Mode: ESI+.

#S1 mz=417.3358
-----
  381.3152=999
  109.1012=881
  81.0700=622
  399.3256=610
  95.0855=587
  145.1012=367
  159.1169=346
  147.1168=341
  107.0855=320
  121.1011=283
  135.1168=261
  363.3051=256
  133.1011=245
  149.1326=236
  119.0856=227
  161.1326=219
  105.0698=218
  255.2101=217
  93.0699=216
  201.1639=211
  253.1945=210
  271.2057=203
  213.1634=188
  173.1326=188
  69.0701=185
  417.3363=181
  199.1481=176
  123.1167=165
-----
Main product ions: 381.3152 C27H41O+, 109.1012 C8H13+, 81.0700 C6H9+. The ion is C27H45O3+. It comes off at 328 s.

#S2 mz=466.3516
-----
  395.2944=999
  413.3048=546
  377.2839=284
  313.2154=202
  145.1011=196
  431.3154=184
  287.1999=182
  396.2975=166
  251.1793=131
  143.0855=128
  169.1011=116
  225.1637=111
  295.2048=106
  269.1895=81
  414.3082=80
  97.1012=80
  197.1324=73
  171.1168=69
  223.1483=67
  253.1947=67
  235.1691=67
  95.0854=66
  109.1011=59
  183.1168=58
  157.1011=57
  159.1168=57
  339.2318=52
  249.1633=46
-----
Assigned ions: 413.3048 C27H41O3+, 395.2944 C27H39O2+. Likely formula C27H44O5 ([M+NH4]+, ion C27H48NO5+). It comes off at 328 s.
Candidates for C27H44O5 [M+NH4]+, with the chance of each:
3alpha,12alpha-Dihydroxy-7-oxo-5beta-cholestan-26-oic acid, CC(CCCC(C)C1CCC2C3C(=O)CC4CC(O)CCC4(C)C3CC(O)C12C)C(=O)O (0.15)
CC1(C)CCC(C(C)(O)C2CCC3(O)C4=CCC5CC(O)C(O)CC5(C)C4CCC23C)O1 (0.04)
not listed (0.81)

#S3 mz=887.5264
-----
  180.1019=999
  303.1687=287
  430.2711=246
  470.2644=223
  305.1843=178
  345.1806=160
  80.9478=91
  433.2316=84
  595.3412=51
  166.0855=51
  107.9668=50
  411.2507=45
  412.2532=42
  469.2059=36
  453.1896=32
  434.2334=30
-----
Unassigned. It comes off at 329 s.

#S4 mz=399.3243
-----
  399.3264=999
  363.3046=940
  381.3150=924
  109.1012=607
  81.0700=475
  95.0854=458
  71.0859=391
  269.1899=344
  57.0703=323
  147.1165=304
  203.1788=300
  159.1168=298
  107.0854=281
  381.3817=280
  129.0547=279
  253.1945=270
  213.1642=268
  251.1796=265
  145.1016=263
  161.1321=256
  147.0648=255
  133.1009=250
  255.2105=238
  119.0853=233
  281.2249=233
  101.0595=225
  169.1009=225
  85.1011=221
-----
Fragments: 381.3150 C27H41O+, 363.3046 C27H39+, 109.1012 C8H13+, 95.0854 C7H11+, 81.0700 C6H9+, 71.0859 C5H11+. The ion is C27H43O2+. It comes off at 329 s.

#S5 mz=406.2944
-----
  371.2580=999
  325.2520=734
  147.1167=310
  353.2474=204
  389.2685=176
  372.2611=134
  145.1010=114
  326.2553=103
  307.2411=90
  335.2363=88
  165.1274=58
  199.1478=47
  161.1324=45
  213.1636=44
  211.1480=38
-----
Main product ions: 371.2580 C24H35O3+, 353.2474 C24H33O2+, 325.2520 C23H33O+, 147.1167 C11H15+. The ion is C24H40NO4+. It comes off at 330 s.

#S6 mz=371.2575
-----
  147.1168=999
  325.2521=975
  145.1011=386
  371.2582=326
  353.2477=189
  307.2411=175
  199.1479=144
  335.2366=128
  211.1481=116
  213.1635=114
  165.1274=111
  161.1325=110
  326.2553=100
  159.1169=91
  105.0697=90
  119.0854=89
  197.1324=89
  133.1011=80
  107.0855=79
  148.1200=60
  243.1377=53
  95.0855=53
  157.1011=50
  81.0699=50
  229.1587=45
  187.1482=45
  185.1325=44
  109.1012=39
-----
Fragment formulas: 353.2477 C24H33O2+, 325.2521 C23H33O+, 147.1168 C11H15+, 145.1011 C11H13+. The ion is C24H35O3+. Likely class: Steroids and steroid derivatives. Co-elutes with S5, which gives this ion as a fragment: possibly formed in the source. It comes off at 330 s.

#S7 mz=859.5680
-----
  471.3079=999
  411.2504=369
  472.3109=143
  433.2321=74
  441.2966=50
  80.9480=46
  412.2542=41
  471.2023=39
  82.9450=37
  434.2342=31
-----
Unassigned. It comes off at 331 s.

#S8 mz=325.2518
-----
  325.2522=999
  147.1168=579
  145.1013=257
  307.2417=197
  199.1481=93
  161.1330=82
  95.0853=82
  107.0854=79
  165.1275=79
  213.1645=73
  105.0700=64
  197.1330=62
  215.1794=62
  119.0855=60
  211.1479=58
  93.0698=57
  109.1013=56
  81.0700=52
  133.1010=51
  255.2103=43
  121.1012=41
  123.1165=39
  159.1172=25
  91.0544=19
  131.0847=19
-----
Fragments: 147.1168 C11H15+, 145.1013 C11H13+. The ion is C23H33O+. It comes off at 331 s.

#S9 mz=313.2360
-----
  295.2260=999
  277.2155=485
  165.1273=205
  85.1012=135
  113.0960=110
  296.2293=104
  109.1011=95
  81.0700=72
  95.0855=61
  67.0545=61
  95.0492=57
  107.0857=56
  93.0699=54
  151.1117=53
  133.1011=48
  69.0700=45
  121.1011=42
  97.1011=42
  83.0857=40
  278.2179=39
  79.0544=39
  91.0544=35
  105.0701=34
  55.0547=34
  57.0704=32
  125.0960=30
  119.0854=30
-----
Fragments: 295.2260 C18H31O3+, 277.2155 C18H29O2+, 165.1273 C11H17O+. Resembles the [M+H-H2O]+ spectrum of FA 18:2;O3 (m/z 311.2217); the precursor differs by +H2. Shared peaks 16, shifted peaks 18. That gives C18H33O4+. The link is tentative. It comes off at 334 s.

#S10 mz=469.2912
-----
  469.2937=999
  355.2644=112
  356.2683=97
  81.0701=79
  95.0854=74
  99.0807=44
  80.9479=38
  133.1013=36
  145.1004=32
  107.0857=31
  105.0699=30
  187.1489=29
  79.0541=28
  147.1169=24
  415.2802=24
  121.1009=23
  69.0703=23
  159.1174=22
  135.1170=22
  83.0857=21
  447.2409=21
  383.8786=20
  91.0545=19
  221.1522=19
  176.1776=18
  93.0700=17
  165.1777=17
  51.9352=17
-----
The ion is C27H42NaO5+. Likely class: Steroids and steroid derivatives. This ion alone may not settle the call. It comes off at 335 s.

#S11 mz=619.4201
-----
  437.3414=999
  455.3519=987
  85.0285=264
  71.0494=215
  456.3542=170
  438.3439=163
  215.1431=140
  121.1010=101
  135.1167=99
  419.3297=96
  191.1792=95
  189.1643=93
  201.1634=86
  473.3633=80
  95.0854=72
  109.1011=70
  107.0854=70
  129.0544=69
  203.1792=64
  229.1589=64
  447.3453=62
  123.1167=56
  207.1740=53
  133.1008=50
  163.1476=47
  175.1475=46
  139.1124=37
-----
Assigned ions: 455.3519 C30H47O3+, 437.3414 C30H45O2+, 85.0285 C4H5O2+. Likely formula C36H58O8 ([M+H]+, ion C36H59O8+). It comes off at 335 s.

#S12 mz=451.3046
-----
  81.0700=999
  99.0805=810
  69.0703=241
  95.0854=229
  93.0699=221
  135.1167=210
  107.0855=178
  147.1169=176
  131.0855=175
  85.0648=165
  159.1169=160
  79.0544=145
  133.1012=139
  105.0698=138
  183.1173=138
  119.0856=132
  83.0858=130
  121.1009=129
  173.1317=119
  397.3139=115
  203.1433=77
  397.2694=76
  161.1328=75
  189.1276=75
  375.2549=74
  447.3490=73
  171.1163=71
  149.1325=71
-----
Assigned ions: 135.1167 C10H15+, 99.0805 C6H11O+, 95.0854 C7H11+, 93.0699 C7H9+, 81.0700 C6H9+, 69.0703 C5H9+. The ion is C26H43O6+. It comes off at 335 s.

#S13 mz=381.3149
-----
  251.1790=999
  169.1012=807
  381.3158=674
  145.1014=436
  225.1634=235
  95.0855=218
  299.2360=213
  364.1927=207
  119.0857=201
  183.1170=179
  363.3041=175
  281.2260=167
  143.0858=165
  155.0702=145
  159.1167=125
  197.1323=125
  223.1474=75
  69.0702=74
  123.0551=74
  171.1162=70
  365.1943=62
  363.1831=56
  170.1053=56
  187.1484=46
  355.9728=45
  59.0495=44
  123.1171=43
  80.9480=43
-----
Fragments: 251.1790 C19H23+, 169.1012 C13H13+. The ion is C27H41O+. It comes off at 338 s.

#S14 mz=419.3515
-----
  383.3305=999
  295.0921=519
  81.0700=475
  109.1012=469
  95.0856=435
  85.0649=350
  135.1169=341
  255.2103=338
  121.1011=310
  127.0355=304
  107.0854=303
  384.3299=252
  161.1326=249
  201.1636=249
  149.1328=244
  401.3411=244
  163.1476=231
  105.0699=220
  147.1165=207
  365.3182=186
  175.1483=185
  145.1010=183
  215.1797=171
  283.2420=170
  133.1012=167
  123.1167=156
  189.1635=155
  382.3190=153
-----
The ion is C27H47O3+. Likely class: Steroids and steroid derivatives. It comes off at 339 s.

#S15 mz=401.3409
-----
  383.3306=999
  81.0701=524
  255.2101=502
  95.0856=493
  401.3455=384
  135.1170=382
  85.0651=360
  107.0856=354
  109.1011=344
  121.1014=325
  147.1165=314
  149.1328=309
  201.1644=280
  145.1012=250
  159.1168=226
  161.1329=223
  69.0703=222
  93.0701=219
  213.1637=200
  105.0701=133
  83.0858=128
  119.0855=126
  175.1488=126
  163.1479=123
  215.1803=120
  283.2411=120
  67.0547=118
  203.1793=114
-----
Fragments: 383.3306 C27H43O+, 255.2101 C19H27+, 81.0701 C6H9+. The ion is C27H45O2+. Likely class: Steroids and steroid derivatives. It comes off at 339 s.

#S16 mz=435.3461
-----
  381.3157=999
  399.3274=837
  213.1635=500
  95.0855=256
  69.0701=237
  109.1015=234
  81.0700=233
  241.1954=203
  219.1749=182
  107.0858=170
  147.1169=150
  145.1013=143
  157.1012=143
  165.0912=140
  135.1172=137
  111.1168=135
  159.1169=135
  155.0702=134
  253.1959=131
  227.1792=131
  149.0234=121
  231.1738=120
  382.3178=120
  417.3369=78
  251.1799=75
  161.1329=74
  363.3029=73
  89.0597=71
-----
Fragments: 399.3274 C27H43O2+, 381.3157 C27H41O+, 213.1635 C16H21+, 109.1015 C8H13+, 95.0855 C7H11+, 69.0701 C5H9+. The ion is C27H47O4+. Likely class: Steroids and steroid derivatives. It comes off at 340 s.

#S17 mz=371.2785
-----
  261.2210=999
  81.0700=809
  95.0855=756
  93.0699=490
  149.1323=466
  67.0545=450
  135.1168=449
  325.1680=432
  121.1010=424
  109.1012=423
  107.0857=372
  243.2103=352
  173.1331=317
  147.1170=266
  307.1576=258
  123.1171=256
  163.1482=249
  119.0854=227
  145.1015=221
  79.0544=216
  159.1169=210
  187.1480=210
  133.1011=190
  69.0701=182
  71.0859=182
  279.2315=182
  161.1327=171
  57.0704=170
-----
Peaks explained: 261.2210 C18H29O+, 149.1323 C11H17+, 95.0855 C7H11+, 93.0699 C7H9+, 81.0700 C6H9+, 67.0545 C5H7+. Level 3: related to MG 18:3, with +H2O (+18.0106 Da). 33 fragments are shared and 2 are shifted. That gives C21H39O5+. Likely change: water added: a hydrated form, or a less dehydrated ion of the same compound. The formula is firmer than the structure. It comes off at 342 s.

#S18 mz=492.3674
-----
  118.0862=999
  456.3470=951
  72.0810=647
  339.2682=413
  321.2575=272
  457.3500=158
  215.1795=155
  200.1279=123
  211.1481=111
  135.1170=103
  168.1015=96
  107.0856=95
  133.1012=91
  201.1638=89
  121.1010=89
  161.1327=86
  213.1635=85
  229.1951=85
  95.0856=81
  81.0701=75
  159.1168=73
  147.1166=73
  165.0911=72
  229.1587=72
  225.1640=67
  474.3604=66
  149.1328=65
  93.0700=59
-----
Fragment formulas: 456.3470 C29H46NO3+, 215.1795 C16H23+, 211.1481 C16H19+, 200.1279 C10H18NO3+, 118.0862 C5H12NO2+, 72.0810 C4H10N+. Val-UDCA, CC(C)C(NC(=O)CCC(C)C1CCC2C3C(O)CC4CC(O)CCC4(C)C3CCC12C)C(=O)O or a close isomer (C29H49NO5, [M+H]+). It comes off at 343 s.

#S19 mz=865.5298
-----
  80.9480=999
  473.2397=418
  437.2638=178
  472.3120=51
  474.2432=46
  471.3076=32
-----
Not annotated. It comes off at 343 s.

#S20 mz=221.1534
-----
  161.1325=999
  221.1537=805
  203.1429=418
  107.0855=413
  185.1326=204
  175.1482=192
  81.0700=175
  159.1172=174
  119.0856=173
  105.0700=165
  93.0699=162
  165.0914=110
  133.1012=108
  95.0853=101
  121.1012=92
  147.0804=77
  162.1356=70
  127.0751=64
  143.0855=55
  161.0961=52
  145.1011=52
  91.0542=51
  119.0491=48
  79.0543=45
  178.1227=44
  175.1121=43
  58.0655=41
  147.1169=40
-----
Peaks explained: 203.1429 C14H19O+, 185.1326 C14H17+, 161.1325 C12H17+, 107.0855 C8H11+. The ion is C14H21O2+. It comes off at 344 s.

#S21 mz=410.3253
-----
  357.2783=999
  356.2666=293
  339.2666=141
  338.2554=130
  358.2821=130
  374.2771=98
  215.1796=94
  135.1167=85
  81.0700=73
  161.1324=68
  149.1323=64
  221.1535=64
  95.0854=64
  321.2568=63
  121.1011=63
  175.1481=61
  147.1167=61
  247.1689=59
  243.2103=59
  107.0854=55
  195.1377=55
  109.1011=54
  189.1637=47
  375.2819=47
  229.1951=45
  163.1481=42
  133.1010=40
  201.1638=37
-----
Fragments: 357.2783 C24H37O2+, 339.2666 C24H35O+, 215.1796 C16H23+, 161.1324 C12H17+, 135.1167 C10H15+, 81.0700 C6H9+. C24H40O4, [M+NH4]+: Deoxycholic acid or an isomer (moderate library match). CC(CCC(=O)O)C1CCC2C3CCC4CC(O)CCC4(C)C3CC(O)C12C Alternative with the same formula: ChenoDeoxyCholic acid (CC(CCC(=O)O)C1CCC2C3C(O)CC4CC(O)CCC4(C)C3CCC12C). Class: Steroids and steroid derivatives. It comes off at 344 s.

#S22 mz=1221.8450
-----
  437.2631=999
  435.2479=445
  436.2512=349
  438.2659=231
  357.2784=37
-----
Not annotated. It comes off at 345 s.

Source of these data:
Sample origin: Homo sapiens
Mass spectrometer: Q Exactive
Material: stool
Method: C18 RP UHPLC positive, Q Exactive
Treatment: stored in buffer
Study: Neurogerm Core buffer-stored samples.
Accession: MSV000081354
